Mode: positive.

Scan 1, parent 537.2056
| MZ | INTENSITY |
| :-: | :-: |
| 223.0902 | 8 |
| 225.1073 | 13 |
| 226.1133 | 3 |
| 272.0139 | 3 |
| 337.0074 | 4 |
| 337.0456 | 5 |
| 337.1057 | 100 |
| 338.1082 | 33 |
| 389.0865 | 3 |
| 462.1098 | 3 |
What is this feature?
Not annotated. tR 1.6 min.

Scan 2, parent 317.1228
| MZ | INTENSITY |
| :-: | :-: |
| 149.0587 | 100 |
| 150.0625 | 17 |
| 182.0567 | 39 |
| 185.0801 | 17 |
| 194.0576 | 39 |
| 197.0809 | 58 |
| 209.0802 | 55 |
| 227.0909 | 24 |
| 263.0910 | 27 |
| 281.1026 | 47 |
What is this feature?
Main product ions: 209.0802 C11H13O4+, 197.0809 C10H13O4+, 149.0587 C9H9O2+. Composition C14H21O8+; not identified further. tR 2.1 min.

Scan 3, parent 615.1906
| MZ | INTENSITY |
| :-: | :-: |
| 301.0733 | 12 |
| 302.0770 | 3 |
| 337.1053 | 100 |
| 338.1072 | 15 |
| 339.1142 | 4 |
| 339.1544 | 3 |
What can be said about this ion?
No annotation. tR 2.2 min.

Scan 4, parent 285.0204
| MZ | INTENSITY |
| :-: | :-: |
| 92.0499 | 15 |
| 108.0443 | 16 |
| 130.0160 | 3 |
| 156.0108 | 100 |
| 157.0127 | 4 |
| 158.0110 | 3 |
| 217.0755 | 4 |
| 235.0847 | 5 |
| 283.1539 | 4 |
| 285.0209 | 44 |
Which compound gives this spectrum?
Peaks explained: 156.0108 C6H6NO2S+, 108.0443 C6H6NO+. [M+H]+, C10H9ClN4O2S, Nc1ccc(S(=O)(=O)Nc2ccc(Cl)nn2)cc1, Sulfachloropyridazine [level 2] The spectrum does not separate it from Sulfaclozine (Nc1ccc(S(=O)(=O)Nc2cncc(Cl)n2)cc1). Class: Benzenoids / Benzene and substituted derivatives. tR 2.5 min.

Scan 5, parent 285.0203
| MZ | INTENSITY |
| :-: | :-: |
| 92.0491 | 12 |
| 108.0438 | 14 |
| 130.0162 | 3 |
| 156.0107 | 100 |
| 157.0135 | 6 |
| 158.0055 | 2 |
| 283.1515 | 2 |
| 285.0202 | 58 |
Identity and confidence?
Assigned ions: 156.0107 C6H6NO2S+, 108.0438 C6H6NO+, 92.0491 C6H6N+. [M+H]+ of C10H9ClN4O2S: Sulfachloropyridazine, Nc1ccc(S(=O)(=O)Nc2ccc(Cl)nn2)cc1. Likely class: Benzene and substituted derivatives. tR 2.6 min.
Ranked candidates for C10H9ClN4O2S [M+H]+: Sulfachloropyridazine, Nc1ccc(S(=O)(=O)Nc2ccc(Cl)nn2)cc1 91% | Sulfaclozine, Nc1ccc(S(=O)(=O)Nc2cncc(Cl)n2)cc1 4% | not listed 5%

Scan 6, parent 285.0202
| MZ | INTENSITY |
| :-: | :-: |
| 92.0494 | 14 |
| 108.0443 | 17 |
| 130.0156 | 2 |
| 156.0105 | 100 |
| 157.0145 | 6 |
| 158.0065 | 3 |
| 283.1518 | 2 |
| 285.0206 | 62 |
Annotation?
Putatively Sulfachloropyridazine (C10H9ClN4O2S, [M+H]+): c1cc(N)ccc1S(=O)(=O)Nc1ccc(Cl)nn1 Could also be Sulfaclozine (Nc1ccc(S(=O)(=O)Nc2cncc(Cl)n2)cc1). Class: Benzenoids > Benzene and substituted derivatives. tR 2.6 min.

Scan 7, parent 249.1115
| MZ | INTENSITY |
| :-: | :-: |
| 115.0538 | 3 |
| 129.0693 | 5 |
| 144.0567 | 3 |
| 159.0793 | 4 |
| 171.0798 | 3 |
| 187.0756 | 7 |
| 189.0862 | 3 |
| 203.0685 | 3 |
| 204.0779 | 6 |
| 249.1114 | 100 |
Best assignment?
Composition C14H17O4+; not identified further. tR 2.7 min.

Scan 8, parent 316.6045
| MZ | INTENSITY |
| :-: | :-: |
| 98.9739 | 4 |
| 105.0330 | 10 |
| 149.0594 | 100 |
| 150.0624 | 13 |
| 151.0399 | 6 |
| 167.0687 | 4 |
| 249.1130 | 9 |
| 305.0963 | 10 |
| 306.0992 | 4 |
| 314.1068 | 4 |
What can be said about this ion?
Not annotated. tR 2.7 min.

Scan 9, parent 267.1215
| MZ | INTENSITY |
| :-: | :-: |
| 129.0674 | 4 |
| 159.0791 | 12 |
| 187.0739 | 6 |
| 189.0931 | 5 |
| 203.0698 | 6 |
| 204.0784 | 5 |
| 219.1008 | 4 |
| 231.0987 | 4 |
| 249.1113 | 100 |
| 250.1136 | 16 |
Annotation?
Peaks explained: 249.1113 C14H17O4+, 203.0698 C12H11O3+, 187.0739 C12H11O2+, 159.0791 C11H11O+. C14H19O5+; most likely C14H18O5 as [M+H]+. No structure assigned. tR 2.7 min.

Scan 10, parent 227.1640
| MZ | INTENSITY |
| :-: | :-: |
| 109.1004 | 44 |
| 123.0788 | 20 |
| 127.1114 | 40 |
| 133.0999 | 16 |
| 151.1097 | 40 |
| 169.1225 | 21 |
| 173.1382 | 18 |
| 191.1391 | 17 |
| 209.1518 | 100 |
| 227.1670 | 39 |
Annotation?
Assigned ions: 209.1518 C13H21O2+, 109.1004 C8H13+. Composition C13H23O3+; not identified further. tR 2.8 min.

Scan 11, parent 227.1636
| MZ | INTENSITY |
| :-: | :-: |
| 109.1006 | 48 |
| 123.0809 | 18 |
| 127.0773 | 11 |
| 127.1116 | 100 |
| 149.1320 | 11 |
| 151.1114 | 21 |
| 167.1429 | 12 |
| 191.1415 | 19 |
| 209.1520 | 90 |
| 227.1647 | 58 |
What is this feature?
Main product ions: 209.1520 C13H21O2+, 151.1114 C10H15O+, 127.1116 C8H15O+, 109.1006 C8H13+. Composition C13H23O3+; not identified further. tR 2.8 min.

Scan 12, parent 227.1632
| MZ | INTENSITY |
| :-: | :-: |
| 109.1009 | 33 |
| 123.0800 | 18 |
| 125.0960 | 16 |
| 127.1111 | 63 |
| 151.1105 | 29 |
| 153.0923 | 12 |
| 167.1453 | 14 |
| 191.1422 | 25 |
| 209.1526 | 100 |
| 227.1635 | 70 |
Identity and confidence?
Main product ions: 209.1526 C13H21O2+, 151.1105 C10H15O+, 127.1111 C8H15O+, 109.1009 C8H13+. C13H23O3+; most likely C13H22O3 as [M+H]+. No structure assigned. tR 2.8 min.
Ranked candidates for C13H22O3 [M+H]+: 6,6-dimethyl-2,5,10-undecanetrione, CC(=O)CCCC(C)(C)C(=O)CCC(C)=O 19% | not listed 81%

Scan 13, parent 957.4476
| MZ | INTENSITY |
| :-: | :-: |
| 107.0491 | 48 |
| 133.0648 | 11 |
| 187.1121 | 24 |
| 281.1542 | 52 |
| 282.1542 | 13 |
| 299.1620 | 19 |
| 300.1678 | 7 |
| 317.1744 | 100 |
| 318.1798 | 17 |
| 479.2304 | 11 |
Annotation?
Composition C50H69O18+; not identified further. tR 3.0 min.
Ranked candidates for C25H34O9 [2M+H]+: OCC1OC(OC(CCc2ccc(O)cc2)CC(O)CCc2ccc(O)cc2)C(O)C(O)C1O 30% | not listed 70%

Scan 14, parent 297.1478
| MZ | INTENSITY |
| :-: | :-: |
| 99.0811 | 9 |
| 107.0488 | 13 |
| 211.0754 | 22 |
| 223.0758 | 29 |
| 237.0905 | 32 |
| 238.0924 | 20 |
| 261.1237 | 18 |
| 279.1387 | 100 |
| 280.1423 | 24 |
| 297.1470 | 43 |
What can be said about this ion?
Fragments: 279.1387 C19H19O2+, 237.0905 C16H13O2+, 223.0758 C15H11O2+, 211.0754 C14H11O2+. Composition C19H21O3+; not identified further. tR 3.1 min.

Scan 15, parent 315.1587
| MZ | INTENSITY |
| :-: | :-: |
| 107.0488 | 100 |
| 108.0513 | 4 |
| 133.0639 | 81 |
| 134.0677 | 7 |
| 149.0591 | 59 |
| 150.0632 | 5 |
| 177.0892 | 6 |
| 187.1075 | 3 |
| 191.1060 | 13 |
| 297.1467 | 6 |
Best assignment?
Characteristic ions: 107.0488 hydroxybenzyl. Level 3: C19H22O4 | [M+H]+ | Platyphyllonol or isomer | O=C(CCc1ccc(O)cc1)CC(O)CCc1ccc(O)cc1 The isomer 1-(3,4-dihydroxyphenyl)-7-(4-hydroxyphenyl)heptan-3-one (O=C(CCCCc1ccc(O)cc1)CCc1ccc(O)c(O)c1) fits about as well. (Diarylheptanoids). tR 3.1 min.

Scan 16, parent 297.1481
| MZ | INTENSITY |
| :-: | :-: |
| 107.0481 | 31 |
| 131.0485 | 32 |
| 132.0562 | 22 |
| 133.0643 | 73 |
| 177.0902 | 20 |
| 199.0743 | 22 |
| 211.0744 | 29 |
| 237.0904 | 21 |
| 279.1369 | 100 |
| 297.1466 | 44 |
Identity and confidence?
Composition C19H21O3+; not identified further. tR 3.2 min.

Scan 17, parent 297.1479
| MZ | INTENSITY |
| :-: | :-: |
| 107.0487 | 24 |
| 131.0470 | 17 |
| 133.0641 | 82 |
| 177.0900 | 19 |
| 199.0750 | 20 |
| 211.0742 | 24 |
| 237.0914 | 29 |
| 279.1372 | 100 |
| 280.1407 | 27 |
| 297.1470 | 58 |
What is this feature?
Fragment formulas: 279.1372 C19H19O2+, 237.0914 C16H13O2+, 133.0641 C9H9O+. Composition C19H21O3+; not identified further. tR 3.2 min.

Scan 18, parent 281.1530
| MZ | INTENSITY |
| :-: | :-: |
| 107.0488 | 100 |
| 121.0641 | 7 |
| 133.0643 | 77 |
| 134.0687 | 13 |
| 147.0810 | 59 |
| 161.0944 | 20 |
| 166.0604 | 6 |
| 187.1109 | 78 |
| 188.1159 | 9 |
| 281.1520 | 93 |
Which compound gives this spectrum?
Assigned ions: 187.1109 C13H15O+, 133.0643 C9H9O+, 121.0641 C8H9O+, 107.0488 C7H7O+. Composition C19H21O2+; not identified further. tR 3.3 min.

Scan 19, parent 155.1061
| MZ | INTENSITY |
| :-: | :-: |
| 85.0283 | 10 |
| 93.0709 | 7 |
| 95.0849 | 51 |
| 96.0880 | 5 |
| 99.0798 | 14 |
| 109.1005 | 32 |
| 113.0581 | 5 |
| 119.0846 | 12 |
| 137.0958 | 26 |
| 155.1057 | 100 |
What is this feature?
Main product ions: 137.0958 C9H13O+, 109.1005 C8H13+, 99.0798 C6H11O+, 95.0849 C7H11+. Composition C9H15O2+; not identified further. tR 3.4 min.

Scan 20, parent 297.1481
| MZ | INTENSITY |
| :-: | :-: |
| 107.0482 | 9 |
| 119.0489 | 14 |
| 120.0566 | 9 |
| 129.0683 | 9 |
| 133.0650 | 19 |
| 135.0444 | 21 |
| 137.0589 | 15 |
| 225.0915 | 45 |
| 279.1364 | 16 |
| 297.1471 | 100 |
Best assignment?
Composition C19H21O3+; not identified further. tR 3.5 min.

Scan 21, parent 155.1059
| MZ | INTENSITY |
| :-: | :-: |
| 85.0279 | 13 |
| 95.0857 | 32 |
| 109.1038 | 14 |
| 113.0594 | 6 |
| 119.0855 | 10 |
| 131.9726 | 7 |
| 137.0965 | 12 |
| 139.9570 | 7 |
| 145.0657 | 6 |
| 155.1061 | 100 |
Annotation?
Composition C9H15O2+; not identified further. tR 3.6 min.
Ranked candidates for C9H14O2 [M+H]+: Octahydrocoumarin, trans-(-)-, O=C1CCC2CCCCC2O1 14% | 6-ethenyl-5,6-dimethyloxan-2-one, C=CC1(C)OC(=O)CCC1C 7% | Boschnialactone, CC1CCC2CC(=O)OCC12 7% | not listed 72%

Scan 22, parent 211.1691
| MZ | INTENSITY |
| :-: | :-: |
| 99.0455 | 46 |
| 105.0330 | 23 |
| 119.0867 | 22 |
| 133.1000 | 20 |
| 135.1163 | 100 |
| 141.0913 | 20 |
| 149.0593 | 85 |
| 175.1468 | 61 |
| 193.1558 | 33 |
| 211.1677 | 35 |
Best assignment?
Fragments: 175.1468 C13H19+, 135.1163 C10H15+. C13H23O2+; most likely C13H22O2 as [M+H]+. No structure assigned. tR 3.7 min.

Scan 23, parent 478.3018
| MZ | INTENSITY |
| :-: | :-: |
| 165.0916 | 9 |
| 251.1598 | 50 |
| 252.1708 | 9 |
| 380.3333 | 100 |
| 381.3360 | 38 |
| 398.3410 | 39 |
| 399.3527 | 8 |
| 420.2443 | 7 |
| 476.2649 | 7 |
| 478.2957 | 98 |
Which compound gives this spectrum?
Unassigned. tR 3.8 min.

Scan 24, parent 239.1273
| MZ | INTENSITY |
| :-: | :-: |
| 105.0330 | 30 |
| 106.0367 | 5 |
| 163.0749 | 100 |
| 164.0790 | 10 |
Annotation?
Fragments: 163.0749 C10H11O2+, 105.0330 C7H5O+. C13H19O4+; most likely C13H18O4 as [M+H]+. No structure assigned. Likely class: Benzene and substituted derivatives. tR 3.8 min.
Ranked candidates for C13H18O4 [M+H]+: 1-(2-hydroxypropoxy)propan-2-yl benzoate, CC(O)COCC(C)OC(=O)c1ccccc1 30% | 3-(3-hydroxypropoxy)propyl benzoate, O=C(OCCCOCCCO)c1ccccc1 12% | 2-(2-hydroxypropoxy)propyl benzoate, CC(O)COC(C)COC(=O)c1ccccc1 6% | 1-(1-hydroxypropan-2-yloxy)propan-2-yl benzoate, CC(CO)OCC(C)OC(=O)c1ccccc1 6% | 2-(1-hydroxypropan-2-yloxy)propyl benzoate, CC(CO)OC(C)COC(=O)c1ccccc1 3% | not listed 43%

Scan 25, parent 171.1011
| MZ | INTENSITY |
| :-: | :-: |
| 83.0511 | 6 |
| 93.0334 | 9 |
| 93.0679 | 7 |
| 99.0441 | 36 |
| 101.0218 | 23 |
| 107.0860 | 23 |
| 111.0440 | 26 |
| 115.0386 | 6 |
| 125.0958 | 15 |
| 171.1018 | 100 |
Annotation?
Fragments: 111.0440 C6H7O2+, 99.0441 C5H7O2+. C9H15O3+; most likely C9H14O3 as [M+H]+. No structure assigned. tR 3.9 min.

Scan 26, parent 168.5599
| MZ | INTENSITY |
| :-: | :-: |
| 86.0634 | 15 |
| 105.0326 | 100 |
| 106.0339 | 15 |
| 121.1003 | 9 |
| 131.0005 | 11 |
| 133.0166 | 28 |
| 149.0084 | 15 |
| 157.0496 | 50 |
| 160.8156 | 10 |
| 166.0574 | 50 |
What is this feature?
No confident match or formula. tR 4.0 min.

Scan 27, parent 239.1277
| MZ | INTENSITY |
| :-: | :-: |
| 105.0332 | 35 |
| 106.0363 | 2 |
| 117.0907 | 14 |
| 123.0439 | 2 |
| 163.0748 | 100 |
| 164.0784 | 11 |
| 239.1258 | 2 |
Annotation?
Peaks explained: 163.0748 C10H11O2+, 105.0332 C7H5O+. C13H19O4+; most likely C13H18O4 as [M+H]+. No structure assigned. Likely class: Benzene and substituted derivatives. tR 4.0 min.
Ranked candidates for C13H18O4 [M+H]+: 1-(2-hydroxypropoxy)propan-2-yl benzoate, CC(O)COCC(C)OC(=O)c1ccccc1 30% | 3-(3-hydroxypropoxy)propyl benzoate, O=C(OCCCOCCCO)c1ccccc1 12% | 2-(2-hydroxypropoxy)propyl benzoate, CC(O)COC(C)COC(=O)c1ccccc1 6% | 1-(1-hydroxypropan-2-yloxy)propan-2-yl benzoate, CC(CO)OCC(C)OC(=O)c1ccccc1 6% | 2-(1-hydroxypropan-2-yloxy)propyl benzoate, CC(CO)OC(C)COC(=O)c1ccccc1 3% | not listed 43%

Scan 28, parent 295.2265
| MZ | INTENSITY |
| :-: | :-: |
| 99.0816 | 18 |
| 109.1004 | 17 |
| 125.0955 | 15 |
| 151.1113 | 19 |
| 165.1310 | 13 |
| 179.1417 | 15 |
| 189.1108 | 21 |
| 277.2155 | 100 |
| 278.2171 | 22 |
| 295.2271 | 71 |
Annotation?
Assigned ions: 277.2155 C18H29O2+, 151.1113 C10H15O+. Composition C18H31O3+; not identified further. tR 4.0 min.

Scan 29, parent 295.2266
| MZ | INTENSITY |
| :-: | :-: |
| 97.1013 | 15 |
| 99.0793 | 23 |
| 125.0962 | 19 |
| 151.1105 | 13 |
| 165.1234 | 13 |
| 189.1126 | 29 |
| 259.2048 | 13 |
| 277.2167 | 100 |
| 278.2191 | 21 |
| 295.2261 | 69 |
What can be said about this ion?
Peaks explained: 277.2167 C18H29O2+, 259.2048 C18H27O+, 151.1105 C10H15O+, 125.0962 C8H13O+, 99.0793 C6H11O+, 97.1013 C7H13+. Composition C18H31O3+; not identified further. tR 4.0 min.

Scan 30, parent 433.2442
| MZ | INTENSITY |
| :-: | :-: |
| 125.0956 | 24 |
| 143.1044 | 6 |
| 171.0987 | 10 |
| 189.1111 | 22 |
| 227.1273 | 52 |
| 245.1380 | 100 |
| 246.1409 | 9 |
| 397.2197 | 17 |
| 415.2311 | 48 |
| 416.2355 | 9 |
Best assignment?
Fragments: 245.1380 C12H21O5+, 227.1273 C12H19O4+. Best ion formula, uncertain: C21H37O9+. tR 4.1 min.

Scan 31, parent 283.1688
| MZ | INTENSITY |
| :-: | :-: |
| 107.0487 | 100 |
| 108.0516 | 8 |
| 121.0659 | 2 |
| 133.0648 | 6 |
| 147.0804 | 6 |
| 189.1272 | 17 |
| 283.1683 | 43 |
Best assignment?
Peaks explained: 189.1272 C13H17O+, 147.0804 C10H11O+, 133.0648 C9H9O+, 107.0487 C7H7O+. Composition C19H23O2+; not identified further. tR 4.2 min.
Ranked candidates for C19H24O3 [M+H-H2O]+: Centrolobol, Oc1ccc(CCCCC(O)CCc2ccc(O)cc2)cc1 10% | not listed 90%

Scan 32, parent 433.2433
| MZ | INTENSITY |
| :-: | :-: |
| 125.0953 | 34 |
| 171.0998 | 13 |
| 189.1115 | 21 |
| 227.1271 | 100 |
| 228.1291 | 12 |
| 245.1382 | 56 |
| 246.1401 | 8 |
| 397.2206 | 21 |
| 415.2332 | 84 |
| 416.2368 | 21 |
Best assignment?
Assigned ions: 415.2332 C21H35O8+, 245.1382 C12H21O5+, 227.1271 C12H19O4+. Best ion formula, uncertain: C21H37O9+. tR 4.2 min.

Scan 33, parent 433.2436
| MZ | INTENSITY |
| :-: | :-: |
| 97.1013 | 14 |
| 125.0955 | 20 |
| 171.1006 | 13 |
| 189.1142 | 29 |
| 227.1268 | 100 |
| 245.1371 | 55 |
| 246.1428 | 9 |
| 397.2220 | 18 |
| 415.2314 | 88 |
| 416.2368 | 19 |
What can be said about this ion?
Peaks explained: 415.2314 C21H35O8+, 397.2220 C21H33O7+, 245.1371 C12H21O5+, 227.1268 C12H19O4+, 125.0955 C8H13O+, 97.1013 C7H13+. Best ion formula, uncertain: C21H37O9+. tR 4.2 min.

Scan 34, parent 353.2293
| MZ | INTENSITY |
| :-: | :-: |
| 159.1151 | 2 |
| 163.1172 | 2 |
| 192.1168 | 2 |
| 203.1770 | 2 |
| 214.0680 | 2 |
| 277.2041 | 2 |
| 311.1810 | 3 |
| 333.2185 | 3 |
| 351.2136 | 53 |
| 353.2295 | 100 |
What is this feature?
Not annotated. tR 4.3 min.

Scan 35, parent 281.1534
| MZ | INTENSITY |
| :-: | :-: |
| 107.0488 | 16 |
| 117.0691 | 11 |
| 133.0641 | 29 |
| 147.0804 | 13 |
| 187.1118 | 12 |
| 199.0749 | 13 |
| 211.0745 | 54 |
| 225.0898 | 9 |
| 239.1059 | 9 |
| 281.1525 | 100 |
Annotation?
Fragment formulas: 211.0745 C14H11O2+, 147.0804 C10H11O+, 133.0641 C9H9O+, 107.0488 C7H7O+. Best ion formula, uncertain: C19H21O2+. tR 4.4 min.

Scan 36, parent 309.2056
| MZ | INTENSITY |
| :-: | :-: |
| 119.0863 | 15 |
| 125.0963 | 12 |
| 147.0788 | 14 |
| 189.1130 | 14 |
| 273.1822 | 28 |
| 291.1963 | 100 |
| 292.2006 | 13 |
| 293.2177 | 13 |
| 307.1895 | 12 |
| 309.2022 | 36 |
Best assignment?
Fragment formulas: 291.1963 C18H27O3+, 125.0963 C8H13O+. Composition C18H29O4+; not identified further. tR 4.4 min.
Ranked candidates for C18H28O4 [M+H]+: C=CCC1OC2OC3(C)CCC4C(C)CCC(C1C)C24OO3 20% | not listed 80%

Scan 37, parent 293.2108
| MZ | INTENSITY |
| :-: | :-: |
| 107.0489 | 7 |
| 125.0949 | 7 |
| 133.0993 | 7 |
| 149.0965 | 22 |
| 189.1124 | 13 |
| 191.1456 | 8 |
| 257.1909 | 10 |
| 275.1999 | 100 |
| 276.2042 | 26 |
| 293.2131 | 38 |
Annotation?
Fragments: 275.1999 C18H27O2+, 149.0965 C10H13O+, 125.0949 C8H13O+, 107.0489 C7H7O+. Composition C18H29O3+; not identified further. tR 4.7 min.

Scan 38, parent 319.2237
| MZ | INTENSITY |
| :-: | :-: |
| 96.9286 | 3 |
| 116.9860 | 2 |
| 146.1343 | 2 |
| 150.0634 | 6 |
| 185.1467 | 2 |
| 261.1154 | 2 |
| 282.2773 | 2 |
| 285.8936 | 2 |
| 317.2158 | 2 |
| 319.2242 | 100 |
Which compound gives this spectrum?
Unassigned. tR 4.7 min.

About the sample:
Sample origin: Homo sapiens
MS platform: maXis
Run details: material: feces
Study: Danone fermentation study
Repository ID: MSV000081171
